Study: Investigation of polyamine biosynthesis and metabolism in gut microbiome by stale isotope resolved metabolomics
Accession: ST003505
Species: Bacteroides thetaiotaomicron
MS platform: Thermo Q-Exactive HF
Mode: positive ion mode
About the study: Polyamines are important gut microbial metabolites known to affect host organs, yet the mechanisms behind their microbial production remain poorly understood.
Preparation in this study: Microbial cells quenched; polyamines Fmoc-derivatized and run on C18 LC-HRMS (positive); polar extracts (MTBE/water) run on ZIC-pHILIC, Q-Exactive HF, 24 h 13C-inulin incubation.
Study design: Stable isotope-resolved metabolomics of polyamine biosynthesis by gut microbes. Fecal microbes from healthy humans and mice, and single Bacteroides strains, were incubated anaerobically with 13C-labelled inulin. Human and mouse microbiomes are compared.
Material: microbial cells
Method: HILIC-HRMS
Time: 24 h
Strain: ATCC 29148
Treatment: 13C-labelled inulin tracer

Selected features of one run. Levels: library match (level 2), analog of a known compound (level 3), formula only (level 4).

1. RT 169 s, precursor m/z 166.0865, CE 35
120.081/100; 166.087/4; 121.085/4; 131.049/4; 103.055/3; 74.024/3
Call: Composition C9H12NO2+; not identified further.
Assigned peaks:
  120.081: C8H10N+ (loss of CH2O2)
  166.087: precursor

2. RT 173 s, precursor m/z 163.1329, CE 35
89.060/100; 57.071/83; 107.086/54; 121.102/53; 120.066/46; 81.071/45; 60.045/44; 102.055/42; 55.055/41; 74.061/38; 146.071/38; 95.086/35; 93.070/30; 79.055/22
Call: Composition C8H19O3+; not identified further.
Assigned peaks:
  55.055: C4H7+
  57.071: C4H9+
  79.055: C6H7+ (loss of C2H12O3)
  81.071: C6H9+ (loss of C2H10O3)
  89.060: C4H9O2+ (loss of C4H10O)
  93.070: C7H9+ (loss of CH10O3)
  95.086: C7H11+ (loss of CH8O3)
Possible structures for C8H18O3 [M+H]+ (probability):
  CC(O)CCOCCC(C)O (0.12)
  2-methyl-1-[(2-methylpropan-2-yl)oxyperoxy]propane, CC(C)COOOC(C)(C)C (0.07)
  not listed (0.81)

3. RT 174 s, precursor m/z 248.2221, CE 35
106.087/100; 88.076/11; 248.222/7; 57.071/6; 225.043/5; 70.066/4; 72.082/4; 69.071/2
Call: Composition C13H30NO3+; not identified further.
Assigned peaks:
  57.071: C4H9+
  70.066: C4H8N+
  88.076: C4H10NO+
  106.087: C4H12NO2+
  248.222: precursor

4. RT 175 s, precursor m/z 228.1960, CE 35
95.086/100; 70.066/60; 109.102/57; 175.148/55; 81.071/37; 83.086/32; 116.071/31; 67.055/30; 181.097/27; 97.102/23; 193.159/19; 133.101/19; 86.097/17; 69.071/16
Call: Composition C13H26NO2+; not identified further. Likely class: Fatty Acyls.
Assigned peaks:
  67.055: C5H7+
  69.071: C5H9+
  70.066: C4H8N+
  81.071: C6H9+
  83.086: C6H11+
  86.097: C5H12N+
  95.086: C7H11+
  97.102: C7H13+
  109.102: C8H13+
  116.071: C5H10NO2+
  133.101: C10H13+ (loss of C3H13NO2)
  175.148: C13H19+ (loss of 2 H2O + NH3)
  193.159: C13H21O+ (loss of H2O + NH3)

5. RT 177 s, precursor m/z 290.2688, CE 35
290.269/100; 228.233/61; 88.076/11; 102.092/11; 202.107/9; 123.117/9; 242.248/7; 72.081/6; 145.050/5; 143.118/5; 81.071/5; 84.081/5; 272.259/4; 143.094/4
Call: Composition C16H36NO3+; not identified further.
Assigned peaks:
  72.081: C4H10N+
  81.071: C6H9+
  84.081: C5H10N+
  88.076: C4H10NO+
  102.092: C5H12NO+
  123.117: C9H15+
  228.233: C14H30NO+ (loss of C2H6O2)
  242.248: C15H32NO+ (loss of CH4O2)
  272.259: C16H34NO2+ (loss of H2O)
  290.269: precursor

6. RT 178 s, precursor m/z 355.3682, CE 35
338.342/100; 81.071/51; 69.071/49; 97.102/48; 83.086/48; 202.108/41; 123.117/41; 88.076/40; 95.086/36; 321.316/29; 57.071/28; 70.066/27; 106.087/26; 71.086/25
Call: Tentative composition C22H47N2O+.
Assigned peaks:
  57.071: C4H9+
  69.071: C5H9+
  70.066: C4H8N+
  71.086: C5H11+
  81.071: C6H9+
  83.086: C6H11+
  88.076: C4H10NO+
  95.086: C7H11+
  97.102: C7H13+
  123.117: C9H15+
  338.342: C22H44NO+ (loss of NH3)

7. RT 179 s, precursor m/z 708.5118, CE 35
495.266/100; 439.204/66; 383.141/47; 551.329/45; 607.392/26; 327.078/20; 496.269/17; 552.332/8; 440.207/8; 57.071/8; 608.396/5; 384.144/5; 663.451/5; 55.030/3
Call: No confident match or formula.

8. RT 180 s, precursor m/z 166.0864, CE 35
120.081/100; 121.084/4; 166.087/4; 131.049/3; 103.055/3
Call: Putatively Phenylalanine (C9H11NO2, [M+H]+): NC(Cc1ccccc1)C(=O)O. (Organic acids and derivatives > Carboxylic acids and derivatives).
Assigned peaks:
  103.055: C8H7+ (loss of CH5NO2)
  120.081: C8H10N+ (loss of CH2O2)
  131.049: C9H7O+ (loss of H2O + NH3)
  166.087: precursor

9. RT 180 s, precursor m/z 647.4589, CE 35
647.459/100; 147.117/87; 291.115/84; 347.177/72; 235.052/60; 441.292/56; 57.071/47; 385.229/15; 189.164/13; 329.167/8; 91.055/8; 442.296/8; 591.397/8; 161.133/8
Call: Ion C42H64O3P+, likely [M+H]+ of C42H63O3P; structure open.
Assigned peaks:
  57.071: C4H9+
  91.055: C7H7+
  147.117: C11H15+
  161.133: C12H17+
  189.164: C14H21+
  235.052: C12H12O3P+
  291.115: C16H20O3P+
  347.177: C20H28O3P+
  591.397: C38H56O3P+ (loss of C4H8)
  647.459: precursor
Possible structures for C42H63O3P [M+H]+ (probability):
  Irgafos 168, CC(C)(C)c1ccc(OP(Oc2ccc(C(C)(C)C)cc2C(C)(C)C)Oc2ccc(C(C)(C)C)cc2C(C)(C)C)c(C(C)(C)C)c1 (0.30)
  tris(3,5-ditert-butylphenyl) phosphite, CC(C)(C)c1cc(OP(Oc2cc(C(C)(C)C)cc(C(C)(C)C)c2)Oc2cc(C(C)(C)C)cc(C(C)(C)C)c2)cc(C(C)(C)C)c1 (0.07)
  not listed (0.63)

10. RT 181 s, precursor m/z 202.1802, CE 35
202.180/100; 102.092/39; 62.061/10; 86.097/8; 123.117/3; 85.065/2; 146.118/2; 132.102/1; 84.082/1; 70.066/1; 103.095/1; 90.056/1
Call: [M+H]+ of 4-Hydroxy-1-(2-hydroxyethyl)-2,2,6,6-tetramethylpiperidine (C11H23NO2); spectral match. C1(O)CC(C)(C)N(CCO)C(C)(C)C1.
Assigned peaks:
  62.061: C2H8NO+
  84.082: C5H10N+ tetrahydropyridinium (piperidine type)
  85.065: C5H9O+
  102.092: C5H12NO+
  123.117: C9H15+ (loss of C2H9NO2)
  146.118: C7H16NO2+ (loss of C4H8)
  202.180: precursor

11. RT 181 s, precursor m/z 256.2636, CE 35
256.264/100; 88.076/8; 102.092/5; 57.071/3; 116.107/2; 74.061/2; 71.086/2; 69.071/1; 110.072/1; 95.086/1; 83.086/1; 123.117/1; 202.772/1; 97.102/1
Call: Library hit: Palmitamide; C16H33NO; [M+H]+; CCCCCCCCCCCCCCCC(N)=O. The spectrum does not place double bonds or branches.
Assigned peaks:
  57.071: C4H9+
  69.071: C5H9+
  71.086: C5H11+
  74.061: C3H8NO+
  83.086: C6H11+
  88.076: C4H10NO+
  95.086: C7H11+
  97.102: C7H13+
  102.092: C5H12NO+
  116.107: C6H14NO+
  256.264: precursor

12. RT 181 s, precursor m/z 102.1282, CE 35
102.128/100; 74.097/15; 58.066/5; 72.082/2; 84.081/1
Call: Ion C6H16N+, likely [M+H]+ of C6H15N; structure open. Likely class: Organonitrogen compounds.
Assigned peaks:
  58.066: C3H8N+ (loss of C3H8)
  72.082: C4H10N+ (loss of C2H6)
  74.097: C4H12N+ (loss of C2H4)
  102.128: precursor
Possible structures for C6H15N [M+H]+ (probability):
  Triethylamine, CCN(CC)CC (0.45)
  not listed (0.55)

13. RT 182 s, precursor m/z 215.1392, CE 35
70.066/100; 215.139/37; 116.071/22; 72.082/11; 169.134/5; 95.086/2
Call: Composition C10H19N2O3+; not identified further. Likely class: Carboxylic acids and derivatives.
Assigned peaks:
  70.066: C4H8N+
  72.082: C4H10N+
  116.071: C5H10NO2+ (loss of C5H9NO)
  169.134: C9H17N2O+ (loss of CH2O2)
  215.139: precursor

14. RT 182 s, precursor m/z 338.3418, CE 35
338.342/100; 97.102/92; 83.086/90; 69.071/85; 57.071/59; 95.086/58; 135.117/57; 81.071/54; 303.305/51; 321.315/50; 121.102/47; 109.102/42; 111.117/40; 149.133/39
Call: Composition C22H44NO+; not identified further. Likely class: Fatty Acyls. Possibly formed in the source.
Assigned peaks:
  57.071: C4H9+
  69.071: C5H9+
  81.071: C6H9+
  83.086: C6H11+
  95.086: C7H11+
  97.102: C7H13+
  109.102: C8H13+
  111.117: C8H15+
  121.102: C9H13+
  135.117: C10H15+
  149.133: C11H17+
  321.315: C22H41O+ (loss of NH3)
  338.342: precursor

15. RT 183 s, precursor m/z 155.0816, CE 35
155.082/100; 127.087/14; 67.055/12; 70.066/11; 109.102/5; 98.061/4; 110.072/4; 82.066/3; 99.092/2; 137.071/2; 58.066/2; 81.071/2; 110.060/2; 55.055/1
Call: Composition C7H11N2O2+; not identified further. Likely class: Carboxylic acids and derivatives.
Assigned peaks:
  55.055: C4H7+
  58.066: C3H8N+ (loss of C4H3NO2)
  67.055: C5H7+ (loss of C2H4N2O2)
  70.066: C4H8N+ (loss of C3H3NO2)
  81.071: C6H9+ (loss of CH2N2O2)
  82.066: C5H8N+ (loss of C2H3NO2)
  98.061: C5H8NO+ (loss of C2H3NO)
  99.092: C5H11N2+ (loss of C2O2)
  110.060: C6H8NO+ (loss of CH3NO)
  127.087: C6H11N2O+ (loss of CO)
  137.071: C7H9N2O+ (loss of H2O)
  155.082: precursor

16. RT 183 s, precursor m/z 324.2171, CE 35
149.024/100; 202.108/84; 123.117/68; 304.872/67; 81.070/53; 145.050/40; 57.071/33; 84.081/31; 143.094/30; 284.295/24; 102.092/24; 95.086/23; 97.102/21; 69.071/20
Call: Composition C18H30NO4+; not identified further.
Assigned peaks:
  57.071: C4H9+
  69.071: C5H9+
  81.070: C6H9+
  84.081: C5H10N+
  95.086: C7H11+
  97.102: C7H13+
  102.092: C5H12NO+
  123.117: C9H15+
  145.050: C6H9O4+
  149.024: C8H5O3+
  202.108: C9H16NO4+

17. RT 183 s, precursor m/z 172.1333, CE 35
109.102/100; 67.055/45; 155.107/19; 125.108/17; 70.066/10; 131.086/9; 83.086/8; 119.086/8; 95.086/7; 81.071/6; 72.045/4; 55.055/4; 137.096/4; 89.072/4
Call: Level 3: related to FA 9:2, with +H3N (+17.0265 Da). 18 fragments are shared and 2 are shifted. Ion formula C9H18NO2+. Treat the relationship as a lead only.
Assigned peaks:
  55.055: C4H7+
  67.055: C5H7+
  81.071: C6H9+ (loss of C3H9NO2)
  83.086: C6H11+ (loss of C3H7NO2)
  95.086: C7H11+ (loss of C2H7NO2)
  109.102: C8H13+ (loss of CH5NO2)
  119.086: C9H11+ (loss of 2 H2O + NH3)
  137.096: C9H13O+ (loss of H2O + NH3)
  155.107: C9H15O2+ (loss of NH3)

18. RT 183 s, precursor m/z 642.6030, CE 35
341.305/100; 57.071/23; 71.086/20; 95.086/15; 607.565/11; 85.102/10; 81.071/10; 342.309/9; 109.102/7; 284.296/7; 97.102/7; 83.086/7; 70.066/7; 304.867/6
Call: Tentative composition C39H80NO5+.
Assigned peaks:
  57.071: C4H9+
  71.086: C5H11+
  81.071: C6H9+
  83.086: C6H11+
  85.102: C6H13+
  95.086: C7H11+
  97.102: C7H13+
  109.102: C8H13+
  284.296: C18H38NO+
  341.305: C21H41O3+

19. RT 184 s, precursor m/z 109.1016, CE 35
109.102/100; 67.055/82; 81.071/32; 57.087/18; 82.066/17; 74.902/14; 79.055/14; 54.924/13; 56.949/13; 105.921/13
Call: Composition C8H13+; not identified further. Possibly formed in the source.
Assigned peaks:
  67.055: C5H7+ (loss of C3H6)
  79.055: C6H7+ (loss of C2H6)
  81.071: C6H9+ (loss of C2H4)
  109.102: precursor

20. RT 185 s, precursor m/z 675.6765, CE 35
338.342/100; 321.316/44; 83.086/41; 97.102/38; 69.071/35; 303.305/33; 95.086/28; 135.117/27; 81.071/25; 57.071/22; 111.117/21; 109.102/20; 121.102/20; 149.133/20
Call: Composition C44H87N2O2+; not identified further. Likely class: Fatty Acyls.
Assigned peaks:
  57.071: C4H9+
  69.071: C5H9+
  81.071: C6H9+
  83.086: C6H11+
  95.086: C7H11+
  97.102: C7H13+
  109.102: C8H13+
  111.117: C8H15+
  121.102: C9H13+
  135.117: C10H15+
  149.133: C11H17+
  303.305: C22H39+
  321.316: C22H41O+
  338.342: C22H44NO+

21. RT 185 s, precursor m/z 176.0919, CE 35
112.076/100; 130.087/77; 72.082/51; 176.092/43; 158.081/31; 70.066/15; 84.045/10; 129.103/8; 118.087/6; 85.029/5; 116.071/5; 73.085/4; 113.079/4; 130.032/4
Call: Ion C7H14NO4+, likely [M+H]+ of C7H13NO4; structure open. Likely class: Carboxylic acids and derivatives.
Assigned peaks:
  70.066: C4H8N+
  72.082: C4H10N+
  84.045: C4H6NO+ (loss of C3H8O3)
  85.029: C4H5O2+ (loss of C3H9NO2)
  112.076: C6H10NO+ (loss of CH2O2 + H2O)
  116.071: C5H10NO2+ (loss of C2H4O2)
  118.087: C5H12NO2+ (loss of C2H2O2)
  130.087: C6H12NO2+ (loss of CH2O2)
  158.081: C7H12NO3+ (loss of H2O)
  176.092: precursor

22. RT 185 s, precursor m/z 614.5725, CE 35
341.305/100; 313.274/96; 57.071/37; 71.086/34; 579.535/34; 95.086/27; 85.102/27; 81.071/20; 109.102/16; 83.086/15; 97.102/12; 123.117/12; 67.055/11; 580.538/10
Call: diacylglycerol; DG 16:0_18:0; C37H72O5; [M+NH4]+.
Assigned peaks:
  57.071: C4H9+
  67.055: C5H7+
  71.086: C5H11+
  81.071: C6H9+
  83.086: C6H11+
  85.102: C6H13+
  95.086: C7H11+
  97.102: C7H13+
  109.102: C8H13+
  123.117: C9H15+
  313.274: C19H37O3+
  341.305: C21H41O3+

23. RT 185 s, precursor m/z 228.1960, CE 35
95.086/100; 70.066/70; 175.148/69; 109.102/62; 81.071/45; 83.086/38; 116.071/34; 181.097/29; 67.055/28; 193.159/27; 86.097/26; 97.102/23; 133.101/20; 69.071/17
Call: Composition C13H26NO2+; not identified further.
Assigned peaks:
  67.055: C5H7+
  69.071: C5H9+
  70.066: C4H8N+
  81.071: C6H9+
  83.086: C6H11+
  86.097: C5H12N+
  95.086: C7H11+
  97.102: C7H13+
  109.102: C8H13+
  116.071: C5H10NO2+
  133.101: C10H13+ (loss of C3H13NO2)
  175.148: C13H19+ (loss of 2 H2O + NH3)
  193.159: C13H21O+ (loss of H2O + NH3)

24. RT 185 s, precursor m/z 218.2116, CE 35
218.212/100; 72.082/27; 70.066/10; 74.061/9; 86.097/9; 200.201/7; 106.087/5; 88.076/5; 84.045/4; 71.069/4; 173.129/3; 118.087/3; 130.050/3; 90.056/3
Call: Composition C12H28NO2+; not identified further.
Assigned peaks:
  70.066: C4H8N+
  72.082: C4H10N+
  74.061: C3H8NO+
  86.097: C5H12N+
  88.076: C4H10NO+
  90.056: C3H8NO2+
  106.087: C4H12NO2+
  118.087: C5H12NO2+
  200.201: C12H26NO+ (loss of H2O)
  218.212: precursor

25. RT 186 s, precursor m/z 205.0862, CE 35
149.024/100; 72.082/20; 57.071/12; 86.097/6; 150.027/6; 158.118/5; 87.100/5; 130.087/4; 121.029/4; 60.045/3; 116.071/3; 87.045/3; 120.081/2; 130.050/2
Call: Composition C12H13O3+; not identified further.
Assigned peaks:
  57.071: C4H9+
  121.029: C7H5O2+ (loss of C5H8O)
  149.024: C8H5O3+ (loss of C4H8)

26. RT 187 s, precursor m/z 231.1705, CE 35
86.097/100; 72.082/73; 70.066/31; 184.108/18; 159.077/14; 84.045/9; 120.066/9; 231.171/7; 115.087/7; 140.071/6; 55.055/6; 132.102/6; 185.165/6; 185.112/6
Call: Ion C11H23N2O3+, likely [M+H]+ of C11H22N2O3; structure open. Likely class: Carboxylic acids and derivatives.
Assigned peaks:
  55.055: C4H7+
  70.066: C4H8N+
  72.082: C4H10N+
  84.045: C4H6NO+
  86.097: C5H12N+
  115.087: C5H11N2O+
  120.066: C4H10NO3+
  132.102: C6H14NO2+ (loss of C5H9NO)
  159.077: C6H11N2O3+ (loss of C5H12)
  185.165: C10H21N2O+ (loss of CH2O2)
  231.171: precursor

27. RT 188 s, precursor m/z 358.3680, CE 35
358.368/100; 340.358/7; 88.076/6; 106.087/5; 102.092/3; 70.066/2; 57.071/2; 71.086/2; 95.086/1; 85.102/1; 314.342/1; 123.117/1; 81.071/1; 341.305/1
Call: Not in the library, but it fragments like Lauryldiethanolamine (CCCCCCCCCCCCN(CCO)CCO) offset by +84.0939 = +C6H12. (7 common, 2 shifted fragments) That gives C22H47NO2 ([M+H]+). The formula is firmer than the structure.
Assigned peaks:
  57.071: C4H9+
  70.066: C4H8N+
  71.086: C5H11+
  85.102: C6H13+
  88.076: C4H10NO+
  102.092: C5H12NO+
  106.087: C4H12NO2+
  314.342: C20H44NO+ (loss of C2H4O)
  340.358: C22H46NO+ (loss of H2O)
  358.368: precursor

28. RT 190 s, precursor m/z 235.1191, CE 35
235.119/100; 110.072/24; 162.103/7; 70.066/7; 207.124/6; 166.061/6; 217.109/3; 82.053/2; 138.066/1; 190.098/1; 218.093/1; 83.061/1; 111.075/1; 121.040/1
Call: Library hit: Cyclo(his-pro); C11H14N4O2; [M+H]+; O=C1NC(Cc2cnc[nH]2)C(=O)N2CCCC12. Isomers are not excluded. Compound class: Organic acids and derivatives > Carboxylic acids and derivatives.
Assigned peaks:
  70.066: C4H8N+
  110.072: C5H8N3+
  138.066: C6H8N3O+ (loss of C5H7NO)
  162.103: C9H12N3+ (loss of C2H3NO2)
  166.061: C7H8N3O2+ (loss of C4H7N)
  190.098: C10H12N3O+ (loss of CH3NO)
  207.124: C10H15N4O+ (loss of CO)
  217.109: C11H13N4O+ (loss of H2O)
  235.119: precursor

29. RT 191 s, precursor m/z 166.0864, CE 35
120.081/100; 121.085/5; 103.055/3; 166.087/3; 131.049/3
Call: Composition C9H12NO2+; not identified further. Likely class: Carboxylic acids and derivatives. Possibly formed in the source.
Assigned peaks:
  120.081: C8H10N+ (loss of CH2O2)
  166.087: precursor

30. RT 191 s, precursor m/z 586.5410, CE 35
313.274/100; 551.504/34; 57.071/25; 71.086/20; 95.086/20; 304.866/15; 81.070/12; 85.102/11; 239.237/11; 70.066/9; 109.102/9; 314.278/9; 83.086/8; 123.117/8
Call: DG 16:0_16:0, C35H68O5, [M+NH4]+; diacylglycerol by its class-specific fragments.
Assigned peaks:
  57.071: C4H9+
  70.066: C4H8N+
  71.086: C5H11+
  81.070: C6H9+
  83.086: C6H11+
  85.102: C6H13+
  95.086: C7H11+
  109.102: C8H13+
  123.117: C9H15+
  239.237: C16H31O+
  313.274: C19H37O3+
  551.504: C35H67O4+ (loss of H2O + NH3)

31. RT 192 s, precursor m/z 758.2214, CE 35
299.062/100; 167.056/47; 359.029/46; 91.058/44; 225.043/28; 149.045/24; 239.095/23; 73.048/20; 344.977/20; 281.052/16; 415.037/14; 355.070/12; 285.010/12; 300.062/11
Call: No annotation.

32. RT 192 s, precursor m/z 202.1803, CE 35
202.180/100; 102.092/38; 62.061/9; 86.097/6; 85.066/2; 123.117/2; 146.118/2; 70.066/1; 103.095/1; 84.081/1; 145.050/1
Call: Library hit: 4-Hydroxy-1-(2-hydroxyethyl)-2,2,6,6-tetramethylpiperidine; C11H23NO2; [M+H]+; C1(O)CC(C)(C)N(CCO)C(C)(C)C1.
Assigned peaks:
  62.061: C2H8NO+
  84.081: C5H10N+ tetrahydropyridinium (piperidine type)
  85.066: C5H9O+
  102.092: C5H12NO+
  123.117: C9H15+ (loss of C2H9NO2)
  146.118: C7H16NO2+ (loss of C4H8)
  202.180: precursor

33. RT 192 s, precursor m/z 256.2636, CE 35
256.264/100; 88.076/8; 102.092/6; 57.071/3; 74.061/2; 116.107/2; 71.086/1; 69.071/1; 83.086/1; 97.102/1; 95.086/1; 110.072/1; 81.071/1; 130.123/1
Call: C16H33NO, seen as [M+H]+. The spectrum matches Palmitamide, C(CCCC)CCCCCCCCCCC(N)=O (MSI level 2). Chain, branch and double-bond positions are not determined. Compound class: Fatty Acyls.
Assigned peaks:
  57.071: C4H9+
  69.071: C5H9+
  71.086: C5H11+
  74.061: C3H8NO+
  81.071: C6H9+
  83.086: C6H11+
  88.076: C4H10NO+
  95.086: C7H11+
  97.102: C7H13+
  102.092: C5H12NO+
  116.107: C6H14NO+
  130.123: C7H16NO+
  256.264: precursor
